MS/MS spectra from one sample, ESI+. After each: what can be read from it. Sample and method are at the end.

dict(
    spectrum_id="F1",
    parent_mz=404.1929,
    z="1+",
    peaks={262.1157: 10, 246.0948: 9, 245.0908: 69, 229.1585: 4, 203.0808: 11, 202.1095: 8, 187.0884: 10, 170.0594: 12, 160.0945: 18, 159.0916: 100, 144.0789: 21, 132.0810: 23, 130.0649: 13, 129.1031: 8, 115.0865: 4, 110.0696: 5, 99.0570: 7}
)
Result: Likely formula C19H25N5O5 ([M+H]+, ion C19H26N5O5+). Class: Polypeptides. Retention 2.3 min.
Chance of each structure for C19H25N5O5 [M+H]+: CC(N)C(=O)NC(C)C(=O)NC(Cc1c[nH]c2ccccc12)C(=O)NCC(=O)O (in silico): 0.22; something else: 0.78
Peak assignments: 262.1157 C8H16N5O5+; 203.0808 C11H11N2O2+; 202.1095 C10H12N5+; 170.0594 C11H8NO+; 159.0916 C10H11N2+; 132.0810 C9H10N+; 130.0649 C9H8N+; 129.1031 C6H13N2O+; 115.0865 C5H11N2O+

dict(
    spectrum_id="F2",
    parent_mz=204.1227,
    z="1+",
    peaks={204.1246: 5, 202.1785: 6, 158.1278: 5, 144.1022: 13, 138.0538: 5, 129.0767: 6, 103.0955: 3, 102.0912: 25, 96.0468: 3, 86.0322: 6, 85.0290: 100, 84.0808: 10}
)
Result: Ion formula C9H18NO4+; adduct and structure open. Retention 0.3 min.
Peak assignments: 204.1246 precursor; 144.1022 C7H14NO2+ (C2H4O2 lost); 102.0912 C5H12NO+; 85.0290 C4H5O2+; 84.0808 C5H10N+

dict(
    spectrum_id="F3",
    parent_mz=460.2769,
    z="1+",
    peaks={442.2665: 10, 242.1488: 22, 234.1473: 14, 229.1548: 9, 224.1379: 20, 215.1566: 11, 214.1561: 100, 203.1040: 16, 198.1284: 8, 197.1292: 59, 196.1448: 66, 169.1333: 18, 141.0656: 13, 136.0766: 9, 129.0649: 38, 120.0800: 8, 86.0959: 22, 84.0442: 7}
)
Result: Likely formula C20H37N5O7 ([M+H]+, ion C20H38N5O7+). Retention 2.2 min.
Peak assignments: 442.2665 C20H36N5O6+ (H2O lost); 242.1488 C11H20N3O3+; 229.1548 C11H21N2O3+; 214.1561 C10H20N3O2+; 203.1040 C8H15N2O4+; 198.1284 C14H16N+; 197.1292 C10H17N2O2+; 196.1448 C10H18N3O+; 169.1333 C9H17N2O+; 141.0656 C6H9N2O2+; 136.0766 C8H10NO+; 120.0800 C8H10N+; 86.0959 C5H12N+; 84.0442 C4H6NO+

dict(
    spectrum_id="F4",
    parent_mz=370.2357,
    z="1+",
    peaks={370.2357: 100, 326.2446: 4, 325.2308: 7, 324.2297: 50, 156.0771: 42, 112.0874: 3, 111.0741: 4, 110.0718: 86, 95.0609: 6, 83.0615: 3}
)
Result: Level 3: related to the [M+H]+ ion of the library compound, CCCCCCCCCCCC(=O)NC(Cc1c[nH]cn1)C(=O)O, with +O2 (+31.9898 Da). Ion C18H32N3O5+, neutral C18H31N3O5. Reads as two more oxygens. Treat the relationship as a lead only. Retention 2.9 min.
Peak assignments: 370.2357 precursor; 324.2297 C17H30N3O3+ (CH2O2 lost); 156.0771 C6H10N3O2+; 112.0874 C5H10N3+; 110.0718 C5H8N3+; 95.0609 C5H7N2+; 83.0615 C4H7N2+

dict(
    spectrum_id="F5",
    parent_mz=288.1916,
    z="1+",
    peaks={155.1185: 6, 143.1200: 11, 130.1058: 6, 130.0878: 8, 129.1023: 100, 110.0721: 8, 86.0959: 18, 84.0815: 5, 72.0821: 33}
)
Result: Likely formula C13H25N3O4 ([M+H]+, ion C13H26N3O4+). Class: Carboxylic acids and derivatives. Retention 2.5 min.
Chance of each structure for C13H25N3O4 [M+H]+: Gly-Val-Leu, CC(C)CC(NC(=O)C(NC(=O)CN)C(C)C)C(=O)O: 0.32; Gly-Val-Ile, CCC(C)C(NC(=O)C(NC(=O)CN)C(C)C)C(=O)O: 0.07; something else: 0.61
Peak assignments: 155.1185 C8H15N2O+; 129.1023 C6H13N2O+; 110.0721 C5H8N3+; 86.0959 C5H12N+; 84.0815 C5H10N+

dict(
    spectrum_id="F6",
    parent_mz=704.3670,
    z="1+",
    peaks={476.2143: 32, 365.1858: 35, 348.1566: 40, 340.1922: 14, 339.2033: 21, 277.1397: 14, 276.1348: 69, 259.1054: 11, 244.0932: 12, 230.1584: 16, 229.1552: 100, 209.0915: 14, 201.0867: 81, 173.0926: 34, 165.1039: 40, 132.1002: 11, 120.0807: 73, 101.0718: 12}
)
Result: Likely formula C33H49N7O10 ([M+H]+, ion C33H50N7O10+). Retention 3.4 min.
Peak assignments: 476.2143 C22H30N5O7+; 365.1858 C22H25N2O3+; 276.1348 C14H18N3O3+; 229.1552 C11H21N2O3+; 209.0915 C10H13N2O3+; 201.0867 C8H13N2O4+; 173.0926 C7H13N2O3+; 120.0807 C8H10N+; 101.0718 C4H9N2O+

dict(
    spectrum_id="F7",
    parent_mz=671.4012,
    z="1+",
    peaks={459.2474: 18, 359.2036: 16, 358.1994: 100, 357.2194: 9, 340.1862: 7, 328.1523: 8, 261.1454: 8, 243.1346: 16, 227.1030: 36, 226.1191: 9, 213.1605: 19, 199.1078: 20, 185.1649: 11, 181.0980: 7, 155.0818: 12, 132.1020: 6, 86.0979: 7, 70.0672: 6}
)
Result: Likely formula C31H54N6O10 ([M+H]+, ion C31H55N6O10+). Retention 3.5 min.
Peak assignments: 459.2474 C20H35N4O8+; 340.1862 C16H26N3O5+; 226.1191 C10H16N3O3+; 213.1605 C11H21N2O2+; 199.1078 C9H15N2O3+; 185.1649 C10H21N2O+; 181.0980 C9H13N2O2+; 155.0818 C7H11N2O2+; 132.1020 C6H14NO2+

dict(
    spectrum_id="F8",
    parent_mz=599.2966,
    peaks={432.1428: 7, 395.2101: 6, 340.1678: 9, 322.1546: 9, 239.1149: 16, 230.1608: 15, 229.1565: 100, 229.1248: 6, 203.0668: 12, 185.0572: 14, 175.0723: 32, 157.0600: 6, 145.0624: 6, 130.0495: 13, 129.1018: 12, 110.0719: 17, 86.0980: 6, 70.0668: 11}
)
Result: No confident match or formula. Retention 3.2 min.

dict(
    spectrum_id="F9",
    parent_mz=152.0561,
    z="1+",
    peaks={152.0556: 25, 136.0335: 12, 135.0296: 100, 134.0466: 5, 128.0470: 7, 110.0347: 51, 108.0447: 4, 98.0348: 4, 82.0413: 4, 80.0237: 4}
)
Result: Ion formula C5H6N5O+; adduct and structure open. Class: Imidazopyrimidines. Retention 0.4 min.
Peak assignments: 152.0556 precursor; 135.0296 C5H3N4O+ (NH3 lost); 134.0466 C5H4N5+ (H2O lost); 110.0347 C4H4N3O+ (CH2N2 lost); 80.0237 C3H2N3+ (C2H4N2O lost)

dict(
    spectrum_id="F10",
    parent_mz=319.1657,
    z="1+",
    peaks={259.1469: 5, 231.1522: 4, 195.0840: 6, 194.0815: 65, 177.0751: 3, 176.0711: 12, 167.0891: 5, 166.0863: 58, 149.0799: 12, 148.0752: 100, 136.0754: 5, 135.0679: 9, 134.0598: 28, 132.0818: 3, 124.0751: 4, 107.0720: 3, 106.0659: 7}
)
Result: Likely formula C17H22N2O4 ([M+H]+, ion C17H23N2O4+). Retention 3.8 min.
Peak assignments: 194.0815 C10H12NO3+; 176.0711 C10H10NO2+; 166.0863 C9H12NO2+; 148.0752 C9H10NO+; 136.0754 C8H10NO+; 134.0598 C8H8NO+; 106.0659 C7H8N+

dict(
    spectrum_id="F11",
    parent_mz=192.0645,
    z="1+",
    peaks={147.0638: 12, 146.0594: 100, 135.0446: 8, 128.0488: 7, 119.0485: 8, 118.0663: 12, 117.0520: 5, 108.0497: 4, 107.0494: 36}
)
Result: Likely formula C10H9NO3 ([M+H]+, ion C10H10NO3+). Retention 1.5 min.
Chance of each structure for C10H9NO3 [M+H]+: 5-hydroxyindole-3-acetic acid, O=C(O)Cc1c[nH]c2ccc(O)cc12: 0.49; (2-oxo-2,3-dihydro-1H-indol-3-yl)acetic acid, O=C(O)CC1C(O)=Nc2ccccc21: 0.04; something else: 0.47
Peak assignments: 146.0594 C9H8NO+ (CH2O2 lost); 135.0446 C8H7O2+ (C2H3NO lost); 128.0488 C9H6N+ (CH2O2 + H2O lost); 119.0485 C8H7O+ (C2H3NO2 lost); 118.0663 C8H8N+ (C2H2O3 lost); 107.0494 C7H7O+ (C3H3NO2 lost)

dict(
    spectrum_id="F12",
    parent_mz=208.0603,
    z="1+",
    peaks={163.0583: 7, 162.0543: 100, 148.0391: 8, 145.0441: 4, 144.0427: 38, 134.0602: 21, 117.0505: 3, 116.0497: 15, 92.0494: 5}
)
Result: Likely formula C10H9NO4 ([M+H]+, ion C10H10NO4+). Class: Indoles and derivatives. Retention 1.7 min.
Chance of each structure for C10H9NO4 [M+H]+: 2-(7-hydroxy-2-oxo-1,3-dihydroindol-3-yl)acetic acid, O=C(O)CC1C(=O)Nc2c(O)cccc21: 0.14; 2-(6-hydroxy-2-oxo-1,3-dihydroindol-3-yl)acetic acid, O=C(O)CC1C(=O)Nc2cc(O)ccc21: 0.05; 2-(5-hydroxy-2-oxo-1,3-dihydroindol-3-yl)acetic acid, O=C(O)CC1C(=O)Nc2ccc(O)cc21 (in silico): 0.03; something else: 0.78
Peak assignments: 162.0543 C9H8NO2+ (CH2O2 lost); 148.0391 C8H6NO2+ (C2H4O2 lost); 134.0602 C8H8NO+ (C2H2O3 lost); 116.0497 C8H6N+ (C2H4O4 lost); 92.0494 C6H6N+

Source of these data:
Species: Mus musculus
Instrument: impact
Method: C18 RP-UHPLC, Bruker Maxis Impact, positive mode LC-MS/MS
